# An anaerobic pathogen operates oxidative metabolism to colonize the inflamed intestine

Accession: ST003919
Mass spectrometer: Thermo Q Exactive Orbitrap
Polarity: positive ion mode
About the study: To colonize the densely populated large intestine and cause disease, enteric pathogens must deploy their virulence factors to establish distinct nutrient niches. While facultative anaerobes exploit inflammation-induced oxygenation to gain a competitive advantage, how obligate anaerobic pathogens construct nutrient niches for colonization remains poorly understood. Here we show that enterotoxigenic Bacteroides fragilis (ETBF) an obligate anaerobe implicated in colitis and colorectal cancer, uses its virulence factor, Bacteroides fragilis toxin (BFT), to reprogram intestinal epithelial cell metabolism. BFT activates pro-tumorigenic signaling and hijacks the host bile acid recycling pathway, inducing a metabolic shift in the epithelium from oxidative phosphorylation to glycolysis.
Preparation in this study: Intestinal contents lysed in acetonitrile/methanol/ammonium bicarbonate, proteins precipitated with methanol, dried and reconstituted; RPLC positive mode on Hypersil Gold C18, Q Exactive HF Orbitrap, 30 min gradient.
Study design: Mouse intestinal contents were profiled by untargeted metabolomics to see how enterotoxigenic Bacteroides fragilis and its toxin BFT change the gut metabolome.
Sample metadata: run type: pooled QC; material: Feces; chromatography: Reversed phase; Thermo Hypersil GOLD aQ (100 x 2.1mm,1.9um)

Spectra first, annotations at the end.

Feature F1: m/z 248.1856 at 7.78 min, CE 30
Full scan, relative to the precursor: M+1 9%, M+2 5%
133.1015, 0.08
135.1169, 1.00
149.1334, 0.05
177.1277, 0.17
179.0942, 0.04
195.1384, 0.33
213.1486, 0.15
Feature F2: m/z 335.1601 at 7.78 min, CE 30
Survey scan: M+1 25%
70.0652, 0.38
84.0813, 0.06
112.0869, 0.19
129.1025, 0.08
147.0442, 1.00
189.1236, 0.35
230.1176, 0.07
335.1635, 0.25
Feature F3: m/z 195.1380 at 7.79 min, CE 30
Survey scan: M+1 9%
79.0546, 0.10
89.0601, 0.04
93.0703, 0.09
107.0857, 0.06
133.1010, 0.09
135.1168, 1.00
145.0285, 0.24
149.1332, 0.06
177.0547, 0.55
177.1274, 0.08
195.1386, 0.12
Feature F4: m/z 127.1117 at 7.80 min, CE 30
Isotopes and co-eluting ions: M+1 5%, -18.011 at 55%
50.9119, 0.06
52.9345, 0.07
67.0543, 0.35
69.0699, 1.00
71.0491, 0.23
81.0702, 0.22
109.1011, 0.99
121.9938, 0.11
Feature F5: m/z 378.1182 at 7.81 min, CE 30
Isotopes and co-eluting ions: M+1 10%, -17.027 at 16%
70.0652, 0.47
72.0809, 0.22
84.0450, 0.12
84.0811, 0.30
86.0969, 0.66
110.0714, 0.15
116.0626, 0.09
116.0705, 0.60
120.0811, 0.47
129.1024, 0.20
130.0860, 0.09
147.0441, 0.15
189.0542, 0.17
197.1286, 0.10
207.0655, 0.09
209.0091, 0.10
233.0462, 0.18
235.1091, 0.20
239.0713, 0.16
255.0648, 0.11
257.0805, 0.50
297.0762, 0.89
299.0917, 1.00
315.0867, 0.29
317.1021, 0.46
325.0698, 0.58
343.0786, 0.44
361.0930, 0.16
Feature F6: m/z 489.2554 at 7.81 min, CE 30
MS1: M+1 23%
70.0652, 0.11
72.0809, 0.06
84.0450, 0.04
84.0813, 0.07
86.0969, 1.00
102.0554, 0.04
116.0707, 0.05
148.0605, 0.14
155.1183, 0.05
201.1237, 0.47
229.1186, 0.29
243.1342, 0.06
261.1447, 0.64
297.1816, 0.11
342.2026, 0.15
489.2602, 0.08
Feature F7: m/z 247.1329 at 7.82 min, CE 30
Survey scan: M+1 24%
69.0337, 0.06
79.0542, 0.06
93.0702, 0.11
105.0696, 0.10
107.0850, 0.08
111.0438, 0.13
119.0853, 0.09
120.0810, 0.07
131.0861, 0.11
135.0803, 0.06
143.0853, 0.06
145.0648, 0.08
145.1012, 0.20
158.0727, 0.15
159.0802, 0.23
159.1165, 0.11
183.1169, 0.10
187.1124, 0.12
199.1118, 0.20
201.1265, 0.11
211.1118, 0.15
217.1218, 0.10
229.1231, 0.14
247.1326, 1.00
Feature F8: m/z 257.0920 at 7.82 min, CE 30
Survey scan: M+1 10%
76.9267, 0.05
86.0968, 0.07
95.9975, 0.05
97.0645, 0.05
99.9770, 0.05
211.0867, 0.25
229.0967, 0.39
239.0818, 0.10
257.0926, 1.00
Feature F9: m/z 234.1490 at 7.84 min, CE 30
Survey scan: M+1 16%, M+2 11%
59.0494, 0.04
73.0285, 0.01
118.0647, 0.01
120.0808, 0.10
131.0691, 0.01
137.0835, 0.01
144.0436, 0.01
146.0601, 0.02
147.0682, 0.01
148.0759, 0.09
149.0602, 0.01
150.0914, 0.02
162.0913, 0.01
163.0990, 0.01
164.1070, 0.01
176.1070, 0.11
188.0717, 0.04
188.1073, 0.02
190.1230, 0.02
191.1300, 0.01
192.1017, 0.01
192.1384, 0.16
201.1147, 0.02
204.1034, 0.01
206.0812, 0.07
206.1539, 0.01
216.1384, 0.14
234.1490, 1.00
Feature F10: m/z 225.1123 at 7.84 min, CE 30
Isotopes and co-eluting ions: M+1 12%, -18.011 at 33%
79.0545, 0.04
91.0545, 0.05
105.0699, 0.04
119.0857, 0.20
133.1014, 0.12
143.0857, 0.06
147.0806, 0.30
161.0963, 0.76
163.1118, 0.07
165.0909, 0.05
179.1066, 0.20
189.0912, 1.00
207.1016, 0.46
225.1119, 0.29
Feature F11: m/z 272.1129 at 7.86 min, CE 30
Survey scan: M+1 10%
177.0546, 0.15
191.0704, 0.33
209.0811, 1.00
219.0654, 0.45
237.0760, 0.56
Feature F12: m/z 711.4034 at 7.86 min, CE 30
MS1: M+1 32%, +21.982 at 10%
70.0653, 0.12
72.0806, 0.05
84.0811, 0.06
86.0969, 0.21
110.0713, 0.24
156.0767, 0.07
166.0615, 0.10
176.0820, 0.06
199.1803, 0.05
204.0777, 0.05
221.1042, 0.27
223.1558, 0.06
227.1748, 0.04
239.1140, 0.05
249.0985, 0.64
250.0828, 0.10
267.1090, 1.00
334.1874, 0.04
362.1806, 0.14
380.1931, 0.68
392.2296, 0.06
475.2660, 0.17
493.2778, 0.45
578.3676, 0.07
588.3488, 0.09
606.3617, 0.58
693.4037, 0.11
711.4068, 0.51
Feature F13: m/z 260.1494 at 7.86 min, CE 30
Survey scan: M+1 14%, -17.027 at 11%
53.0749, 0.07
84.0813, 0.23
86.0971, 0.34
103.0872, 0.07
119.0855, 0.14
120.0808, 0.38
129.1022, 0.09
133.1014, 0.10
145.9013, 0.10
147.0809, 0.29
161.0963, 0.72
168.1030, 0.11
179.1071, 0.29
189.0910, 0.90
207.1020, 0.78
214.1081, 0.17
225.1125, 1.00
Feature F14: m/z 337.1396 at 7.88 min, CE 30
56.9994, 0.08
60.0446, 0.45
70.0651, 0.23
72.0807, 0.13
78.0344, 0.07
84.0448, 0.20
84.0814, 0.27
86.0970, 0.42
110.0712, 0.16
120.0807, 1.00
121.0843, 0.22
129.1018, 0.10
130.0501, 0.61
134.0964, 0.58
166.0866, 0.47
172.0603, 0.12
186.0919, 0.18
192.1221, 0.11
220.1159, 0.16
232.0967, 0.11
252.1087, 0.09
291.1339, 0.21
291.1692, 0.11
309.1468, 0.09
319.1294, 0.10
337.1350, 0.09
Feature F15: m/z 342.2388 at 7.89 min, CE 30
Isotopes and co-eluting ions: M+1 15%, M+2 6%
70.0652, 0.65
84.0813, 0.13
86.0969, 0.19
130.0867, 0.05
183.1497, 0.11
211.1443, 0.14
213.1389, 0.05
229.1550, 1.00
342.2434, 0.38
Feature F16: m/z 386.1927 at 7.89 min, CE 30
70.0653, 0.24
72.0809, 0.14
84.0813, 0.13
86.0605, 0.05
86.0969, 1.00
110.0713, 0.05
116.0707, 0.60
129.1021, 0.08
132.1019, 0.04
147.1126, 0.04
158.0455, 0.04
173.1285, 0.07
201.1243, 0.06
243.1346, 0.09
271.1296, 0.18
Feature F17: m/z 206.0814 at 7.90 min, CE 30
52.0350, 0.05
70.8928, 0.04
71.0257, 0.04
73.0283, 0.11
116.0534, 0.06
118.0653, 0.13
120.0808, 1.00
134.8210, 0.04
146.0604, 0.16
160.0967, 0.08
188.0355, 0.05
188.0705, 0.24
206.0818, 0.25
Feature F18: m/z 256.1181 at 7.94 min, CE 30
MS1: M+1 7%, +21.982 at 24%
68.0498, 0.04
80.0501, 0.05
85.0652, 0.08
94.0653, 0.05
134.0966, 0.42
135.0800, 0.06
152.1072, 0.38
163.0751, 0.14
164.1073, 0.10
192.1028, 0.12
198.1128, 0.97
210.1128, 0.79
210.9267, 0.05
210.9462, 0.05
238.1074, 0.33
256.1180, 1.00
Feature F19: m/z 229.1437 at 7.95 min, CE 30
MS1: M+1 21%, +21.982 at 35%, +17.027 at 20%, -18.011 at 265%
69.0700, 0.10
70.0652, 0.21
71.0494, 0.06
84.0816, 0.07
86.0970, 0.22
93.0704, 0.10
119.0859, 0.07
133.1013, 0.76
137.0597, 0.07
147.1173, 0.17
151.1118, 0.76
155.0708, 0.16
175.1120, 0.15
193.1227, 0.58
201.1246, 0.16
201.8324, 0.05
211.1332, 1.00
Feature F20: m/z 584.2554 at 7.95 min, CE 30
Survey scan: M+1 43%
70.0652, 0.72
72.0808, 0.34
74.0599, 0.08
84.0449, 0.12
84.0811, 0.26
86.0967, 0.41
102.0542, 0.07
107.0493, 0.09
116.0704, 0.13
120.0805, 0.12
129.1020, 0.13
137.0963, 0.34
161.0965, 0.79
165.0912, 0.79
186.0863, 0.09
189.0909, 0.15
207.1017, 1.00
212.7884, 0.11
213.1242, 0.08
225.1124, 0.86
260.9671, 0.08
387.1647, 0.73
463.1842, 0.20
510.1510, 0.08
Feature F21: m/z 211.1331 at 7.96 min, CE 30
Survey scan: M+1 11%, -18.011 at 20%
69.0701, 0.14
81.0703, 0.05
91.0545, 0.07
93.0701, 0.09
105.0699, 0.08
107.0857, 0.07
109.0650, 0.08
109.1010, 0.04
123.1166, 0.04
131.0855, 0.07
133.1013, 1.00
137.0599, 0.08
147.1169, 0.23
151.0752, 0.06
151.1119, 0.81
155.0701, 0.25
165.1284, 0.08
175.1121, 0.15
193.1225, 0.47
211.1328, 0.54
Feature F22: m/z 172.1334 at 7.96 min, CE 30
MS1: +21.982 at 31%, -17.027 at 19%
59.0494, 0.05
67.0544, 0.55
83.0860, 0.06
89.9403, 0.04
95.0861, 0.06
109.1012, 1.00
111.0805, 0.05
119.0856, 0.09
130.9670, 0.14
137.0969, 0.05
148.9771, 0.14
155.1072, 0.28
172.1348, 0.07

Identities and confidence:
F1 (248.1856): Ion C12H26NO4+, likely [M+NH4]+ of C12H22O4; structure open.
Assigned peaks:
m/z 133.1015 C10H13+
m/z 135.1169 C10H15+
m/z 149.1334 C11H17+ loss of CH9NO4
m/z 177.1277 C12H17O+ loss of H9NO3
m/z 195.1384 C12H19O2+ loss of 2 H2O + NH3
m/z 213.1486 C12H21O3+ loss of H2O + NH3
F2 (335.1601): Ion C17H23N2O5+, likely [M+H]+ of C17H22N2O5; structure open.
Structure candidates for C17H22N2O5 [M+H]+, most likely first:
CC(=O)NC(CCCCNC(=O)C=Cc1ccc(O)cc1)C(=O)O (in silico), p=0.20
not listed, p=0.80
Assigned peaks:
m/z 70.0652 C4H8N+
m/z 84.0813 C5H10N+
m/z 129.1025 C6H13N2O+
m/z 147.0442 C9H7O2+
m/z 189.1236 C8H17N2O3+
m/z 230.1176 C14H16NO2+
m/z 335.1635 C17H23N2O5+ (precursor)
F3 (195.1380): The ion is C12H19O2+.
Assigned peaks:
m/z 79.0546 C6H7+
m/z 93.0703 C7H9+
m/z 107.0857 C8H11+ loss of C4H8O2
m/z 133.1010 C10H13+ loss of C2H6O2
m/z 135.1168 C10H15+ loss of C2H4O2
m/z 149.1332 C11H17+ loss of CH2O2
m/z 177.1274 C12H17O+ loss of H2O
m/z 195.1386 C12H19O2+ (precursor)
F4 (127.1117): Ion C8H15O+, likely [M+H]+ of C8H14O; structure open.
Assigned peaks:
m/z 67.0543 C5H7+ loss of C3H8O
m/z 69.0699 C5H9+ loss of C3H6O
m/z 71.0491 C4H7O+ loss of C4H8
m/z 81.0702 C6H9+ loss of C2H6O
m/z 109.1011 C8H13+ loss of H2O
F5 (378.1182): The ion is C18H20NO8+.
Assigned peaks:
m/z 147.0441 C9H7O2+
m/z 189.0542 C11H9O3+
m/z 207.0655 C11H11O4+
m/z 209.0091 C9H5O6+
m/z 239.0713 C15H11O3+
m/z 255.0648 C15H11O4+
m/z 257.0805 C15H13O4+
m/z 297.0762 C17H13O5+ loss of CH7NO3
m/z 299.0917 C17H15O5+ loss of CH5NO3
m/z 315.0867 C17H15O6+ loss of CH5NO2
m/z 317.1021 C17H17O6+ loss of CH3NO2
m/z 361.0930 C18H17O8+ loss of NH3
F6 (489.2554): Ion C21H37N4O9+, likely [M+H]+ of C21H36N4O9; structure open. Class: Polypeptides. Estimated probability 0.99.
Assigned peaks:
m/z 70.0652 C4H8N+
m/z 72.0809 C4H10N+
m/z 84.0450 C4H6NO+
m/z 84.0813 C5H10N+
m/z 86.0969 C5H12N+
m/z 102.0554 C4H8NO2+
m/z 116.0707 C5H10NO2+
m/z 148.0605 C5H10NO4+
m/z 155.1183 C8H15N2O+
m/z 201.1237 C9H17N2O3+
m/z 229.1186 C10H17N2O4+
m/z 243.1342 C11H19N2O4+
m/z 261.1447 C11H21N2O5+
m/z 297.1816 C15H25N2O4+
m/z 342.2026 C16H28N3O5+
m/z 489.2602 C21H37N4O9+ (precursor)
F7 (247.1329): Level 4: C15H19O3+.
Assigned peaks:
m/z 69.0337 C4H5O+
m/z 79.0542 C6H7+
m/z 93.0702 C7H9+
m/z 105.0696 C8H9+
m/z 107.0850 C8H11+
m/z 111.0438 C6H7O2+
m/z 119.0853 C9H11+
m/z 131.0861 C10H11+
m/z 135.0803 C9H11O+
m/z 143.0853 C11H11+
m/z 145.0648 C10H9O+
m/z 145.1012 C11H13+
m/z 158.0727 C11H10O+•
m/z 159.0802 C11H11O+ loss of C4H8O2
m/z 159.1165 C12H15+ loss of C3H4O3
m/z 183.1169 C14H15+ loss of CH2O2 + H2O
m/z 187.1124 C13H15O+ loss of C2H4O2
m/z 199.1118 C14H15O+ loss of CH4O2
m/z 211.1118 C15H15O+ loss of 2 H2O
m/z 217.1218 C14H17O2+ loss of CH2O
m/z 229.1231 C15H17O2+ loss of H2O
m/z 247.1326 C15H19O3+ (precursor)
F8 (257.0920): Ion C14H13N2O3+, likely [M+H]+ of C14H12N2O3; structure open.
Assigned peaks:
m/z 97.0645 C6H9O+
m/z 211.0867 C13H11N2O+ loss of CH2O2
m/z 229.0967 C13H13N2O2+ loss of CO
m/z 239.0818 C14H11N2O2+ loss of H2O
m/z 257.0926 C14H13N2O3+ (precursor)
F9 (234.1490): The ion is C14H20NO2+. Estimated probability 0.99.
Assigned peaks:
m/z 59.0494 C3H7O+
m/z 73.0285 C3H5O2+
m/z 118.0647 C8H8N+
m/z 120.0808 C8H10N+
m/z 146.0601 C9H8NO+ loss of C5H12O
m/z 148.0759 C9H10NO+ loss of C5H10O
m/z 149.0602 C9H9O2+ loss of C5H11N
m/z 150.0914 C9H12NO+ loss of C5H8O
m/z 162.0913 C10H12NO+ loss of C4H8O
m/z 164.1070 C10H14NO+ loss of C4H6O
m/z 176.1070 C11H14NO+ loss of C3H6O
m/z 188.1073 C12H14NO+ loss of C2H6O
m/z 190.1230 C12H16NO+ loss of C2H4O
m/z 192.1017 C11H14NO2+ loss of C3H6
m/z 192.1384 C12H18NO+ loss of C2H2O
m/z 201.1147 C13H15NO+•
m/z 206.1539 C13H20NO+ loss of CO
m/z 216.1384 C14H18NO+ loss of H2O
m/z 234.1490 C14H20NO2+ (precursor)
F10 (225.1123): The ion is C12H17O4+. Estimated probability 1.00.
Assigned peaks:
m/z 79.0545 C6H7+
m/z 91.0545 C7H7+
m/z 105.0699 C8H9+
m/z 119.0857 C9H11+
m/z 133.1014 C10H13+ loss of C2H4O4
m/z 143.0857 C11H11+ loss of CH6O4
m/z 147.0806 C10H11O+ loss of C2H6O3
m/z 161.0963 C11H13O+ loss of CH2O2 + H2O
m/z 163.1118 C11H15O+ loss of CH2O3
m/z 165.0909 C10H13O2+ loss of C2H4O2
m/z 179.1066 C11H15O2+ loss of CH2O2
m/z 189.0912 C12H13O2+ loss of 2 H2O
m/z 207.1016 C12H15O3+ loss of H2O
m/z 225.1119 C12H17O4+ (precursor)
F11 (272.1129): The ion is C12H18NO6+.
Assigned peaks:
m/z 177.0546 C10H9O3+ loss of C2H9NO3
m/z 191.0704 C11H11O3+ loss of CH7NO3
m/z 209.0811 C11H13O4+ loss of CH5NO2
m/z 219.0654 C12H11O4+ loss of 2 H2O + NH3
m/z 237.0760 C12H13O5+ loss of H2O + NH3
F12 (711.4034): Ion C32H55N8O10+, likely [M+H]+ of C32H54N8O10; structure open. Estimated probability 0.98.
Assigned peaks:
m/z 70.0653 C4H8N+
m/z 72.0806 C4H10N+
m/z 84.0811 C5H10N+
m/z 86.0969 C5H12N+
m/z 110.0713 C5H8N3+
m/z 156.0767 C6H10N3O2+
m/z 166.0615 C7H8N3O2+
m/z 176.0820 C9H10N3O+
m/z 199.1803 C11H23N2O+
m/z 204.0777 C10H10N3O2+
m/z 221.1042 C10H13N4O2+
m/z 223.1558 C11H19N4O+
m/z 227.1748 C12H23N2O2+
m/z 239.1140 C10H15N4O3+
m/z 249.0985 C11H13N4O3+
m/z 267.1090 C11H15N4O4+
m/z 362.1806 C16H28NO8+
m/z 493.2778 C23H37N6O6+
m/z 578.3676 C28H48N7O6+
m/z 588.3488 C28H50N3O10+
m/z 606.3617 C29H48N7O7+
m/z 711.4068 C32H55N8O10+ (precursor)
F13 (260.1494): The ion is C12H22NO5+.
Assigned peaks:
m/z 119.0855 C9H11+
m/z 133.1014 C10H13+
m/z 147.0809 C10H11O+
m/z 161.0963 C11H13O+ loss of CH9NO4
m/z 168.1030 C9H14NO2+ loss of C3H8O3
m/z 179.1071 C11H15O2+ loss of CH7NO3
m/z 189.0910 C12H13O2+ loss of H9NO3
m/z 207.1020 C12H15O3+ loss of 2 H2O + NH3
m/z 214.1081 C10H16NO4+ loss of C2H6O
m/z 225.1125 C12H17O4+ loss of H2O + NH3
F14 (337.1396): Ion C16H21N2O6+, likely [M+H]+ of C16H20N2O6; structure open.
Structure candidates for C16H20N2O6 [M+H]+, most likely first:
CC(=O)NC(Cc1ccccc1)C(=O)NC(CCC(=O)O)C(=O)O, p=0.14
CC(=O)NC(CCC(=O)NC(Cc1ccccc1)C(=O)O)C(=O)O (in silico), p=0.11
CC(=O)NC(CCC(=O)O)C(=O)NC(Cc1ccccc1)C(=O)O (in silico), p=0.06
not listed, p=0.69
Assigned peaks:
m/z 60.0446 C2H6NO+
m/z 70.0651 C4H8N+
m/z 72.0807 C4H10N+
m/z 78.0344 C5H4N+
m/z 84.0448 C4H6NO+
m/z 84.0814 C5H10N+
m/z 86.0970 C5H12N+
m/z 120.0807 C8H10N+
m/z 129.1018 C6H13N2O+
m/z 130.0501 C5H8NO3+
m/z 134.0964 C9H12N+
m/z 166.0866 C9H12NO2+
m/z 172.0603 C7H10NO4+
m/z 186.0919 C12H12NO+
m/z 232.0967 C13H14NO3+
m/z 291.1339 C15H19N2O4+ loss of CH2O2
m/z 319.1294 C16H19N2O5+ loss of H2O
F15 (342.2388): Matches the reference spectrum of diprotin A. Formula C17H31N3O4, ion [M+H]+, structure C(C)C(C)C(NC(=O)C1CCCN1C(=O)C(N)C(C)CC)C(=O)O. Isomers are not excluded.
Assigned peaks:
m/z 70.0652 C4H8N+
m/z 86.0969 C5H12N+
m/z 183.1497 C10H19N2O+
m/z 211.1443 C11H19N2O2+
m/z 229.1550 C11H21N2O3+
F16 (386.1927): Ion C17H28N3O7+, likely [M+H]+ of C17H27N3O7; structure open. Estimated probability 0.96.
Assigned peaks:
m/z 70.0653 C4H8N+
m/z 72.0809 C4H10N+
m/z 84.0813 C5H10N+
m/z 86.0605 C4H8NO+
m/z 86.0969 C5H12N+
m/z 110.0713 C5H8N3+
m/z 116.0707 C5H10NO2+
m/z 129.1021 C6H13N2O+
m/z 132.1019 C6H14NO2+
m/z 147.1126 C6H15N2O2+
m/z 158.0455 C6H8NO4+
m/z 173.1285 C8H17N2O2+
m/z 201.1243 C9H17N2O3+
m/z 243.1346 C11H19N2O4+
m/z 271.1296 C12H19N2O5+
F17 (206.0814): The ion is C11H12NO3+. May be an in-source fragment. Estimated probability 1.00.
Assigned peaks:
m/z 73.0283 C3H5O2+
m/z 118.0653 C8H8N+ loss of C3H4O3
m/z 120.0808 C8H10N+ loss of C3H2O3
m/z 146.0604 C9H8NO+ loss of C2H4O2
m/z 188.0705 C11H10NO2+ loss of H2O
m/z 206.0818 C11H12NO3+ (precursor)
F18 (256.1181): Ion C12H18NO5+, likely [M+H]+ of C12H17NO5; structure open. Estimated probability 0.97.
Assigned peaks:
m/z 68.0498 C4H6N+
m/z 80.0501 C5H6N+
m/z 85.0652 C5H9O+
m/z 94.0653 C6H8N+
m/z 134.0966 C9H12N+
m/z 135.0800 C9H11O+
m/z 152.1072 C9H14NO+
m/z 163.0751 C10H11O2+ loss of C2H7NO3
m/z 164.1073 C10H14NO+ loss of C2H4O4
m/z 192.1028 C11H14NO2+ loss of CH2O2 + H2O
m/z 198.1128 C10H16NO3+ loss of C2H2O2
m/z 210.1128 C11H16NO3+ loss of CH2O2
m/z 238.1074 C12H16NO4+ loss of H2O
m/z 256.1180 C12H18NO5+ (precursor)
F19 (229.1437): Best formula C12H20O4 as [M+H]+; not identified further.
Assigned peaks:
m/z 69.0700 C5H9+
m/z 71.0494 C4H7O+
m/z 93.0704 C7H9+
m/z 119.0859 C9H11+
m/z 133.1013 C10H13+ loss of C2H8O4
m/z 147.1173 C11H15+ loss of CH6O4
m/z 151.1118 C10H15O+ loss of C2H6O3
m/z 155.0708 C8H11O3+ loss of C4H10O
m/z 175.1120 C12H15O+ loss of 3 H2O
m/z 193.1227 C12H17O2+ loss of 2 H2O
m/z 211.1332 C12H19O3+ loss of H2O
F20 (584.2554): The ion is C24H42NO15+.
Assigned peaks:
m/z 107.0493 C7H7O+
m/z 137.0963 C9H13O+
m/z 161.0965 C11H13O+
m/z 165.0912 C10H13O2+
m/z 189.0909 C12H13O2+
m/z 207.1017 C12H15O3+
m/z 225.1124 C12H17O4+
m/z 387.1647 C18H27O9+
m/z 463.1842 C23H29NO9+•
F21 (211.1331): Putatively Jasmonic acid (C12H18O3, [M+H]+): CCC=CCC1C(=O)CCC1CC(=O)O May be an in-source fragment of F19.
Assigned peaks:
m/z 69.0701 C5H9+ (piece *CC=CCC)
m/z 81.0703 C6H9+
m/z 91.0545 C7H7+
m/z 93.0701 C7H9+
m/z 105.0699 C8H9+
m/z 107.0857 C8H11+
m/z 109.0650 C7H9O+
m/z 109.1010 C8H13+
m/z 123.1166 C9H15+ loss of C3H4O3
m/z 131.0855 C10H11+ loss of C2H8O3
m/z 133.1013 C10H13+ loss of C2H6O3
m/z 137.0599 C8H9O2+ loss of C4H10O
m/z 147.1169 C11H15+ loss of CH2O2 + H2O
m/z 151.0752 C9H11O2+ loss of C3H8O
m/z 151.1119 C10H15O+ (piece *C1CCC(=O)C1CC=CCC)
m/z 155.0701 C8H11O3+ (piece *CC1C(=O)CCC1CC(=O)O)
m/z 165.1284 C11H17O+ loss of CH2O2
m/z 175.1121 C12H15O+ loss of 2 H2O
m/z 193.1225 C12H17O2+ loss of H2O
m/z 211.1328 C12H19O3+ (precursor)
F22 (172.1334): Ion C9H18NO2+, likely [M+NH4]+ of C9H14O2; structure open. Estimated probability 0.93.
Assigned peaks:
m/z 59.0494 C3H7O+
m/z 67.0544 C5H7+
m/z 83.0860 C6H11+ loss of C3H7NO2
m/z 95.0861 C7H11+ loss of C2H7NO2
m/z 109.1012 C8H13+ loss of CH5NO2
m/z 111.0805 C7H11O+ loss of C2H7NO
m/z 119.0856 C9H11+ loss of 2 H2O + NH3
m/z 137.0969 C9H13O+ loss of H2O + NH3
m/z 155.1072 C9H15O2+ loss of NH3
m/z 172.1348 C9H18NO2+ (precursor)
